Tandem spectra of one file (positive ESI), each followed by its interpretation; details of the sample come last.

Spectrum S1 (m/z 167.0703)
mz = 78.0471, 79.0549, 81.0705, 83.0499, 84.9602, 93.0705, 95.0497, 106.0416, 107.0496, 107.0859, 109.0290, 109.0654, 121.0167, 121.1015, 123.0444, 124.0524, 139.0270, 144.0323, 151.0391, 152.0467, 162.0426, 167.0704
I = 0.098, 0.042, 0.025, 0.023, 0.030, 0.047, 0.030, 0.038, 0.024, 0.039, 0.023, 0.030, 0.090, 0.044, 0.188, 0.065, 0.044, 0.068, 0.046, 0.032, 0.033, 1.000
assignment = C6H6+•, C6H7+ (C3H4O3 lost), C6H9+ (C3H2O3 lost), C5H7O+ (C4H4O2 lost), -, C7H9+ (C2H2O3 lost), C6H7O+ (C3H4O2 lost), C7H6O+•, C7H7O+ (C2H4O2 lost), -, C6H5O2+ (C3H6O lost), C7H9O+ (C2H2O2 lost), -, -, C7H7O2+ (C2H4O lost), C7H8O2+•, -, -, C8H7O3+ (CH4 lost), C8H8O3+•, -, C9H11O3+ precursor
Result: Ion formula C9H11O3+; adduct and structure open. CE 27.5.
Structure candidates for C9H12O4 [M+H-H2O]+, most likely first: COc1cc(CO)cc(OC)c1O: 0.28 | other: 0.72

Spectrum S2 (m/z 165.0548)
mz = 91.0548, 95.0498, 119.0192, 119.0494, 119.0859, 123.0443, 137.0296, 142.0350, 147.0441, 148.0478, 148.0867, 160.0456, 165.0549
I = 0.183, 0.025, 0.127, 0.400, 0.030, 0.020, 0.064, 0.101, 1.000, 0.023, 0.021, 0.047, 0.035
assignment = C7H7+ (C2H2O3 lost), -, -, C8H7O+ (CH2O2 lost), -, -, -, -, C9H7O2+ (H2O lost), -, -, -, C9H9O3+ precursor
Result: Ion formula C9H9O3+; adduct and structure open. Likely class: Cinnamic acids and derivatives. CE 27.5.

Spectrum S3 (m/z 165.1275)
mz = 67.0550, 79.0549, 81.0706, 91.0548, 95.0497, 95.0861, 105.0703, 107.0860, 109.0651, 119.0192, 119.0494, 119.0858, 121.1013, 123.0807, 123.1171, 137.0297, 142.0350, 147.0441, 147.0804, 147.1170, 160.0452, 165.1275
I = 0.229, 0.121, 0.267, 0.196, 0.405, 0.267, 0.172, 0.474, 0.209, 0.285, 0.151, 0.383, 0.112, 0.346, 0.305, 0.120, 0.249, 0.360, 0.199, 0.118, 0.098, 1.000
assignment = C5H7+ (C6H10O lost), C6H7+ (C5H10O lost), C6H9+ (C5H8O lost), C7H7+ (C4H10O lost), C6H7O+ (C5H10 lost), C7H11+ (C4H6O lost), C8H9+ (C3H8O lost), C8H11+ (C3H6O lost), C7H9O+ (C4H8 lost), -, -, C9H11+ (C2H6O lost), C9H13+ (C2H4O lost), C8H11O+ (C3H6 lost), C9H15+ (C2H2O lost), -, -, -, -, C11H15+ (H2O lost), -, C11H17O+ precursor
Result: Level 4: C11H17O+. CE 27.5.

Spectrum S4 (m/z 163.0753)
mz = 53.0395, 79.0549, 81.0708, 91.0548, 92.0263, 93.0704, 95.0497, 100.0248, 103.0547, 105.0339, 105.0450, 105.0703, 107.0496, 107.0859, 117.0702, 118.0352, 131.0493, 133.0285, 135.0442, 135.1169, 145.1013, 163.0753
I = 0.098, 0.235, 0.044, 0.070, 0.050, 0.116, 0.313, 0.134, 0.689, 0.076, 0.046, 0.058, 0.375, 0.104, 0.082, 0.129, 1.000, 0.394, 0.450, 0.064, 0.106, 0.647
assignment = C4H5+ (C6H6O2 lost), C6H7+ (C4H4O2 lost), C6H9+ (C4H2O2 lost), C7H7+ (C3H4O2 lost), -, C7H9+ (C3H2O2 lost), C6H7O+ (C4H4O lost), -, C8H7+ (C2H4O2 lost), C7H5O+ (C3H6O lost), -, C8H9+ (C2H2O2 lost), C7H7O+ (C3H4O lost), C8H11+ (C2O2 lost), C9H9+ (CH2O2 lost), -, C9H7O+ (CH4O lost), C8H5O2+ (C2H6 lost), C8H7O2+ (C2H4 lost), -, -, C10H11O2+ precursor
Result: Ion formula C10H11O2+; adduct and structure open. CE 27.5.
Structure candidates for C10H12O3 [M+H-H2O]+, most likely first: Coniferyl alcohol, COc1cc(C=CCO)ccc1O: 0.17 | other: 0.83

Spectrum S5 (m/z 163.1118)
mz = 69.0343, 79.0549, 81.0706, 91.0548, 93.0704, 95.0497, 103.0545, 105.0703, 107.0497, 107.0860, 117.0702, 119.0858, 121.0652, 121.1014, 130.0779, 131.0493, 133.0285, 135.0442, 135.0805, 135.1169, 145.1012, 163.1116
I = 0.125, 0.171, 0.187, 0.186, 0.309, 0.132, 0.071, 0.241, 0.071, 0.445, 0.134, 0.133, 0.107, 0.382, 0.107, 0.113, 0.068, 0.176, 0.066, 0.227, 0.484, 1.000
assignment = C4H5O+ (C7H10 lost), C6H7+ (C5H8O lost), C6H9+ (C5H6O lost), C7H7+ (C4H8O lost), C7H9+ (C4H6O lost), C6H7O+ (C5H8 lost), C8H7+ (C3H8O lost), C8H9+ (C3H6O lost), C7H7O+ (C4H8 lost), C8H11+ (C3H4O lost), C9H9+ (C2H6O lost), C9H11+ (C2H4O lost), C8H9O+ (C3H6 lost), C9H13+ (C2H2O lost), C10H10+•, -, -, -, C9H11O+ (C2H4 lost), C10H15+ (CO lost), C11H13+ (H2O lost), C11H15O+ precursor
Result: Ion formula C11H15O+; adduct and structure open. CE 27.5.

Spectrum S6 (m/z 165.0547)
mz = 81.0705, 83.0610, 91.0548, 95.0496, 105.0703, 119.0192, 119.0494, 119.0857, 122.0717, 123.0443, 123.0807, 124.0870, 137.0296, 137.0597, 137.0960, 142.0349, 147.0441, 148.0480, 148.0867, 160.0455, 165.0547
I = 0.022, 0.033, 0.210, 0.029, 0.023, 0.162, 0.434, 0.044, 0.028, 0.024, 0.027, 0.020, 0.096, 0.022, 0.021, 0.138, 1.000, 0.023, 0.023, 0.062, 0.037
assignment = -, -, C7H7+ (C2H2O3 lost), -, -, -, C8H7O+ (CH2O2 lost), -, -, -, -, -, -, -, -, -, C9H7O2+ (H2O lost), -, -, -, C9H9O3+ precursor
Result: Ion formula C9H9O3+; adduct and structure open. Likely class: Cinnamic acids and derivatives. CE 27.5.

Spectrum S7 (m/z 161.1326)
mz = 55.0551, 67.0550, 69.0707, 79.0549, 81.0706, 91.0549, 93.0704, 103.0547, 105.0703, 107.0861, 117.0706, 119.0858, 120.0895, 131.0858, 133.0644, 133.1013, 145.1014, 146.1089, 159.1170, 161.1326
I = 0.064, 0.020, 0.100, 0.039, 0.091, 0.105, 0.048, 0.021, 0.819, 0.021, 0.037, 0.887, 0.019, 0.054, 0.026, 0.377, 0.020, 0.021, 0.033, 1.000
assignment = C4H7+ (C8H10 lost), -, C5H9+ (C7H8 lost), C6H7+ (C6H10 lost), C6H9+ (C6H8 lost), C7H7+ (C5H10 lost), C7H9+ (C5H8 lost), -, C8H9+ (C4H8 lost), -, C9H9+ (C3H8 lost), C9H11+ (C3H6 lost), -, C10H11+ (C2H6 lost), -, C10H13+ (C2H4 lost), -, -, -, C12H17+ precursor
Result: Ion formula C12H17+; adduct and structure open. CE 27.5.

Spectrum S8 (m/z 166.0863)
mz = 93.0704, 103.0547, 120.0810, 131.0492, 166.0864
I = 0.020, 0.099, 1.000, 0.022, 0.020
assignment = C7H9+ (C2H3NO2 lost), C8H7+ (CH5NO2 lost), C8H10N+ (CH2O2 lost), C9H7O+ (H2O + NH3 lost), C9H12NO2+ precursor
Result: Phenylalanine, C9H11NO2, [M+H]+, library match (level 2). SMILES NC(Cc1ccccc1)C(=O)O. (Organic acids and derivatives > Carboxylic acids and derivatives). CE 27.5.

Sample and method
Study organism: Musa balbisiana
Acquired on: Q Exactive
Project: Reference metabolome of Musa balbisiana, several tissues, redundant spectra removed
